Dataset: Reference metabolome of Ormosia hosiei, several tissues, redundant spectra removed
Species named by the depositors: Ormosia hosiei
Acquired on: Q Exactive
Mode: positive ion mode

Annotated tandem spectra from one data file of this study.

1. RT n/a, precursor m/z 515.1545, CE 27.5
69.034(46) "C4H5O+"
85.029(96) "C4H5O2+"
95.086(32)
97.029(33)
127.039(35)
179.034(57) "C9H7O4+"
197.044(51) "C9H9O5+"
297.076(55) "C17H13O5+"
299.055(76) "C16H11O6+"
313.070(75) "C17H13O6+"
335.092(42) "C20H15O5+ (C6H12O6 lost)"
353.101(999) "C20H17O6+ (C6H10O5 lost)"
353.138(60) "C21H21O5+ (C5H6O6 lost)"
515.153(178) "C26H27O11+ (precursor)"
Result: The ion is C26H27O11+.

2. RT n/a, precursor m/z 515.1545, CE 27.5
69.034(46) "C4H5O+"
85.029(77) "C4H5O2+"
123.044(293) "C7H7O2+"
147.080(59) "C10H11O+"
207.065(44) "C11H11O4+"
217.049(43) "C12H9O4+"
231.065(366) "C13H11O4+"
243.065(110) "C14H11O4+"
279.102(42) "C18H15O3+"
283.060(119) "C16H11O5+"
307.096(142) "C19H15O4+"
335.091(827) "C20H15O5+ (C6H12O6 lost)"
353.101(999) "C20H17O6+ (C6H10O5 lost)"
515.151(144) "C26H27O11+ (precursor)"
Result: The ion is C26H27O11+.

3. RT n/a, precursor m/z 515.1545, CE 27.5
69.034(63) "C4H5O+"
85.029(117) "C4H5O2+"
97.029(45) "C5H5O2+"
127.039(35)
299.055(112) "C16H11O6+"
311.055(39)
335.091(36)
338.078(35)
353.102(999) "C20H17O6+ (C6H10O5 lost)"
515.152(40) "C26H27O11+ (precursor)"
Result: The ion is C26H27O11+.

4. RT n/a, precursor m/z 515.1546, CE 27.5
81.071(31)
85.029(33)
219.065(69) "C12H11O4+"
299.055(41) "C16H11O6+"
335.091(49) "C20H15O5+ (C6H12O6 lost)"
353.101(999) "C20H17O6+ (C6H10O5 lost)"
Result: The ion is C26H27O11+.

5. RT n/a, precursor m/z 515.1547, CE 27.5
85.029(42) "C4H5O2+"
219.065(71) "C12H11O4+"
283.096(33)
299.055(40) "C16H11O6+"
353.101(999) "C20H17O6+ (C6H10O5 lost)"
Result: The ion is C26H27O11+.

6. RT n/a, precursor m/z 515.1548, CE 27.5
219.065(74) "C12H11O4+"
299.055(34)
335.091(37)
353.102(999) "C20H17O6+ (C6H10O5 lost)"
Result: The ion is C26H27O11+.

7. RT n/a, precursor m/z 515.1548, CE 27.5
219.065(76) "C12H11O4+"
299.055(36)
335.091(37)
353.101(999) "C20H17O6+ (C6H10O5 lost)"
Result: The ion is C26H27O11+.

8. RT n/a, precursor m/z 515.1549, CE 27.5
57.034(34)
69.034(117) "C4H5O+"
81.071(46) "C6H9+"
85.029(289) "C4H5O2+"
95.086(36)
97.029(66) "C5H5O2+"
109.029(37)
127.039(59) "C6H7O3+"
283.060(278) "C16H11O5+"
297.075(36)
307.097(56) "C19H15O4+"
335.091(306) "C20H15O5+ (C6H12O6 lost)"
353.102(999) "C20H17O6+ (C6H10O5 lost)"
515.147(34)
Result: The ion is C26H27O11+.

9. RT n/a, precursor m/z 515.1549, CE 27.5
219.065(78) "C12H11O4+"
299.055(34)
335.091(39)
353.102(999) "C20H17O6+ (C6H10O5 lost)"
Result: C26H27O11+; most likely C26H26O11 as [M+H]+. No structure assigned.

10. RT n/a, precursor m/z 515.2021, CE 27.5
72.081(999) "C4H10N+"
82.029(33)
89.024(39)
98.024(41) "C4H4NO2+"
110.024(888) "C5H4NO2+"
147.044(41) "C9H7O2+"
152.071(672) "C8H10NO2+"
169.097(641) "C8H13N2O2+"
286.091(45) "C12H16NO7+"
381.181(166) "C22H25N2O4+ (C4H6O5 lost)"
399.191(54) "C22H27N2O5+ (C4H4O4 lost)"
498.175(37)
515.202(535) "C26H31N2O9+ (precursor)"
Result: C26H31N2O9+; most likely C26H30N2O9 as [M+H]+. No structure assigned.

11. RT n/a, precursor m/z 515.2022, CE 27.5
71.013(60) "C3H3O2+"
72.081(999) "C4H10N+"
89.024(60) "C3H5O3+"
110.024(447) "C5H4NO2+"
147.044(57) "C9H7O2+"
152.071(360) "C8H10NO2+"
169.097(290) "C8H13N2O2+"
381.181(318) "C22H25N2O4+ (C4H6O5 lost)"
498.175(38)
515.202(506) "C26H31N2O9+ (precursor)"
Result: C26H31N2O9+; most likely C26H30N2O9 as [M+H]+. No structure assigned.

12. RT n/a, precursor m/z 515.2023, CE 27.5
71.013(63) "C3H3O2+"
72.081(999) "C4H10N+"
89.024(75) "C3H5O3+"
110.024(436) "C5H4NO2+"
147.044(59) "C9H7O2+"
152.071(374) "C8H10NO2+"
169.097(243) "C8H13N2O2+"
381.181(289) "C22H25N2O4+ (C4H6O5 lost)"
498.174(33)
515.202(434) "C26H31N2O9+ (precursor)"
Result: C26H31N2O9+; most likely C26H30N2O9 as [M+H]+. No structure assigned.

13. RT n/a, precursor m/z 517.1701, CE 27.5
68.998(115) "C3HO2+"
69.034(84) "C4H5O+"
85.029(127) "C4H5O2+"
121.065(85) "C8H9O+"
123.044(888) "C7H7O2+"
127.039(108) "C6H7O3+"
147.044(142) "C9H7O2+"
149.060(923) "C9H9O2+"
153.055(103) "C8H9O3+"
163.075(560) "C10H11O2+"
175.075(140) "C11H11O2+"
285.112(999) "C17H17O4+"
299.055(93) "C16H11O6+"
517.169(507) "C26H29O11+ (precursor)"
Result: Tentative composition C26H29O11+.

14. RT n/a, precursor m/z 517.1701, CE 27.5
165.018(32)
183.029(32)
299.055(999) "C16H11O6+"
355.117(34)
461.108(376) "C22H21O11+ (C4H8 lost)"
517.169(115) "C26H29O11+ (precursor)"
Result: The ion is C26H29O11+.

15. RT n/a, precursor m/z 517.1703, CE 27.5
85.029(40) "C4H5O2+"
299.055(999) "C16H11O6+"
355.117(152) "C20H19O6+ (C6H10O5 lost)"
461.108(110) "C22H21O11+ (C4H8 lost)"
517.169(48) "C26H29O11+ (precursor)"
Result: The ion is C26H29O11+.

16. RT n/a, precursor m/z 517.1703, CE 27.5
69.034(77) "C4H5O+"
85.029(171) "C4H5O2+"
97.029(83) "C5H5O2+"
121.029(162) "C7H5O2+"
123.044(288) "C7H7O2+"
149.060(116) "C9H9O2+"
219.065(322) "C12H11O4+"
219.100(106)
281.117(216) "C18H17O3+"
299.054(78)
309.111(328)
337.107(298) "C20H17O5+ (C6H12O6 lost)"
355.117(999) "C20H19O6+ (C6H10O5 lost)"
355.154(78) "C21H23O5+ (C5H6O6 lost)"
Result: C26H29O11+; most likely C26H28O11 as [M+H]+. No structure assigned.

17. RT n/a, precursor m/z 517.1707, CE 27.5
123.044(31)
267.065(39)
283.060(213) "C16H11O5+"
295.060(59) "C17H11O5+"
308.068(34)
319.096(50) "C20H15O4+ (C6H14O7 lost)"
322.084(43)
337.107(999) "C20H17O5+ (C6H12O6 lost)"
Result: C26H29O11+; most likely C26H28O11 as [M+H]+. No structure assigned.

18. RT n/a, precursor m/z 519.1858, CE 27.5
69.034(35)
85.029(63) "C4H5O2+"
239.070(33)
267.065(369) "C16H11O4+"
297.076(999) "C17H13O5+"
339.122(260) "C20H19O5+ (C6H12O6 lost)"
459.128(248) "C23H23O10+ (C3H8O lost)"
501.175(377) "C26H29O10+ (H2O lost)"
519.186(157) "C26H31O11+ (precursor)"
Result: The ion is C26H31O11+.

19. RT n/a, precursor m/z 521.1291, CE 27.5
69.034(40) "C4H5O+"
71.050(53) "C4H7O+"
81.034(37)
85.029(132) "C4H5O2+"
119.049(53) "C8H7O+"
127.039(53) "C6H7O3+"
147.044(201) "C9H7O2+"
153.018(699) "C7H5O4+"
171.029(350) "C7H7O5+"
195.029(49) "C9H7O5+"
273.075(999) "C15H13O5+"
323.091(85) "C19H15O5+ (C5H10O8 lost)"
341.101(56) "C19H17O6+ (C5H8O7 lost)"
359.112(92) "C19H19O7+ (C5H6O6 lost)"
Result: C24H25O13+; most likely C24H24O13 as [M+H]+. No structure assigned.
Candidates for C24H24O13 [M+H]+, with the chance of each: O=C(O)CC(=O)OCC1OC(Oc2cc(O)c3c(c2)OC(c2ccc(O)cc2)CC3=O)C(O)C(O)C1O: 0.48; O=C(O)CC(=O)OCC1OC(Oc2ccc(C3CC(=O)c4c(O)cc(O)cc4O3)cc2)C(O)C(O)C1O (in silico): 0.04; other: 0.48

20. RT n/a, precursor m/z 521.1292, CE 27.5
69.034(81) "C4H5O+"
81.071(70) "C6H9+"
85.029(153) "C4H5O2+"
95.086(57) "C7H11+"
97.029(57) "C5H5O2+"
147.044(87) "C9H7O2+"
298.047(303) "C16H10O6+•"
313.070(999) "C17H13O6+"
323.091(547) "C19H15O5+ (C5H10O8 lost)"
341.065(269) "C18H13O7+ (C6H12O6 lost)"
341.102(250) "C19H17O6+ (C5H8O7 lost)"
359.075(177)
359.113(162) "C19H19O7+ (C5H6O6 lost)"
503.154(69)
Result: C24H25O13+; most likely C24H24O13 as [M+H]+. No structure assigned.

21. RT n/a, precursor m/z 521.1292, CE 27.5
69.034(34)
81.034(36)
81.071(33)
85.029(78) "C4H5O2+"
91.055(33)
97.029(32)
119.049(55) "C8H7O+"
127.039(51) "C6H7O3+"
147.044(223) "C9H7O2+"
153.018(675) "C7H5O4+"
171.029(396) "C7H7O5+"
273.076(999) "C15H13O5+"
Result: The ion is C24H25O13+.

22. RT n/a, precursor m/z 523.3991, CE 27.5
57.071(279) "C4H9+"
67.055(219) "C5H7+"
71.086(244) "C5H11+"
79.055(156) "C6H7+"
81.034(297) "C5H5O+"
81.071(267) "C6H9+"
83.086(217) "C6H11+"
85.029(175) "C4H5O2+"
91.055(151) "C7H7+"
95.050(131) "C6H7O+"
95.086(238) "C7H11+"
193.122(305) "C12H17O2+"
211.133(378) "C12H19O3+"
523.399(999) "C31H55O6+ (precursor)"
Result: Tentative composition C31H55O6+.

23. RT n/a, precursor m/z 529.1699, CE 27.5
298.047(41)
313.070(71) "C17H13O6+"
337.070(63) "C19H13O6+ (C8H16O5 lost)"
352.094(84)
367.117(999) "C21H19O6+ (C6H10O5 lost)"
Result: The ion is C27H29O11+. Class: Isoflavonoids.

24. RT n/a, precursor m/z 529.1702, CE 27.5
69.034(97) "C4H5O+"
81.070(43) "C6H9+"
85.029(182) "C4H5O2+"
97.029(67) "C5H5O2+"
127.039(63) "C6H7O3+"
232.088(39)
295.060(99) "C17H11O5+"
303.101(114) "C20H15O3+"
331.096(500) "C21H15O4+ (C6H14O7 lost)"
349.107(844) "C21H17O5+ (C6H12O6 lost)"
367.117(999) "C21H19O6+ (C6H10O5 lost)"
391.117(35)
511.160(74) "C27H27O10+ (H2O lost)"
529.168(135) "C27H29O11+ (precursor)"
Result: The ion is C27H29O11+.

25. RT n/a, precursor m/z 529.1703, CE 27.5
97.029(42) "C5H5O2+"
159.044(78) "C10H7O2+"
187.076(44) "C12H11O2+"
213.055(297) "C13H9O3+"
295.060(72) "C17H11O5+"
303.101(32)
331.096(258) "C21H15O4+ (C6H14O7 lost)"
349.107(922) "C21H17O5+ (C6H12O6 lost)"
367.117(77) "C21H19O6+ (C6H10O5 lost)"
511.160(999) "C27H27O10+ (H2O lost)"
Result: The ion is C27H29O11+.

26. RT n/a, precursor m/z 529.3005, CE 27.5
61.029(346) "C2H5O2+"
67.055(480) "C5H7+"
79.055(444) "C6H7+"
81.070(615) "C6H9+"
85.029(328) "C4H5O2+"
91.055(410) "C7H7+"
93.070(440) "C7H9+"
95.086(335) "C7H11+"
97.065(340) "C6H9O+"
105.070(428) "C8H9+"
107.086(457) "C8H11+"
275.200(704) "C18H27O2+"
349.237(999) "C21H33O4+ (C6H12O6 lost)"
367.248(420) "C21H35O5+ (C6H10O5 lost)"
Result: The ion is C27H45O10+.
Candidates for C27H44O10 [M+H]+, with the chance of each: CCC=CCC1C(=O)C=CC1CCCCCCCC(=O)OCC(O)COC1OC(CO)C(O)C(O)C1O: 0.11; other: 0.89

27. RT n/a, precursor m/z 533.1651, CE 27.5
69.034(171) "C4H5O+"
85.029(258) "C4H5O2+"
105.070(155) "C8H9+"
123.044(806) "C7H7O2+"
151.075(144) "C9H11O2+"
153.054(274) "C8H9O3+"
163.075(771) "C10H11O2+"
175.075(154) "C11H11O2+"
205.086(170) "C12H13O3+"
239.070(151) "C15H11O3+"
285.112(999) "C17H17O4+"
353.101(707) "C20H17O6+ (C6H12O6 lost)"
515.155(221) "C26H27O11+ (H2O lost)"
533.163(194) "C26H29O12+ (precursor)"
Result: C26H29O12+; most likely C26H28O12 as [M+H]+. No structure assigned.

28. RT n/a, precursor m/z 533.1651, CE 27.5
69.034(59) "C4H5O+"
81.034(57) "C5H5O+"
85.029(64) "C4H5O2+"
91.055(63) "C7H7+"
105.070(123) "C8H9+"
123.044(666) "C7H7O2+"
133.065(45) "C9H9O+"
145.065(70) "C10H9O+"
147.080(52) "C10H11O+"
151.075(99) "C9H11O2+"
163.075(742) "C10H11O2+"
175.075(137) "C11H11O2+"
285.112(999) "C17H17O4+"
533.164(197) "C26H29O12+ (precursor)"
Result: The ion is C26H29O12+. Class: Isoflavonoids.

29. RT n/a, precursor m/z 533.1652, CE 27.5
69.034(44) "C4H5O+"
91.055(51) "C7H7+"
105.070(112) "C8H9+"
117.070(53) "C9H9+"
123.044(725) "C7H7O2+"
133.065(53) "C9H9O+"
145.065(67) "C10H9O+"
147.080(49) "C10H11O+"
149.060(59) "C9H9O2+"
151.075(126) "C9H11O2+"
163.075(758) "C10H11O2+"
175.075(130) "C11H11O2+"
285.112(999) "C17H17O4+"
533.164(148) "C26H29O12+ (precursor)"
Result: The ion is C26H29O12+. Class: Isoflavonoids.

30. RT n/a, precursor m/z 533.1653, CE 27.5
255.065(52) "C15H11O4+"
269.044(66) "C15H9O5+"
270.052(226) "C15H10O5+•"
285.076(999) "C16H13O5+"
Result: The ion is C26H29O12+. Class: Isoflavonoids.

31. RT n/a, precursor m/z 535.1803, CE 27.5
69.034(39)
85.029(62) "C4H5O2+"
283.060(358) "C16H11O5+"
313.070(999) "C17H13O6+"
355.117(312) "C20H19O6+ (C6H12O6 lost)"
373.127(44) "C20H21O7+ (C6H10O5 lost)"
475.123(186) "C23H23O11+ (C3H8O lost)"
517.170(339) "C26H29O11+ (H2O lost)"
535.181(181) "C26H31O12+ (precursor)"
Result: The ion is C26H31O12+.

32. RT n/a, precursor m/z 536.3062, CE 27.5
57.034(97) "C3H5O+"
71.050(999) "C4H7O+"
83.050(104) "C5H7O+"
85.029(826) "C4H5O2+"
97.029(70) "C5H5O2+"
111.044(85) "C6H7O2+"
121.101(219) "C9H13+"
123.044(187) "C7H7O2+"
123.117(284) "C9H15+"
127.039(157) "C6H7O3+"
129.055(320) "C6H9O3+"
147.065(176) "C6H11O4+"
193.159(909) "C13H21O+"
211.169(658) "C13H23O2+"
Result: C25H46NO11+; most likely C25H42O11 as [M+NH4]+. No structure assigned.

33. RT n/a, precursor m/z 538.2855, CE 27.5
69.034(232) "C4H5O+"
73.029(334) "C3H5O2+"
85.029(363) "C4H5O2+"
95.050(341) "C6H7O+"
97.029(224) "C5H5O2+"
109.065(216) "C7H9O+"
133.101(489) "C10H13+"
139.112(317) "C9H15O+"
147.117(184) "C11H15+"
153.091(190) "C9H13O2+"
173.133(225) "C13H17+"
191.143(471) "C13H19O+"
209.153(638) "C13H21O2+"
227.164(999) "C13H23O3+"
Result: C24H44NO12+; most likely C24H40O12 as [M+NH4]+. No structure assigned.
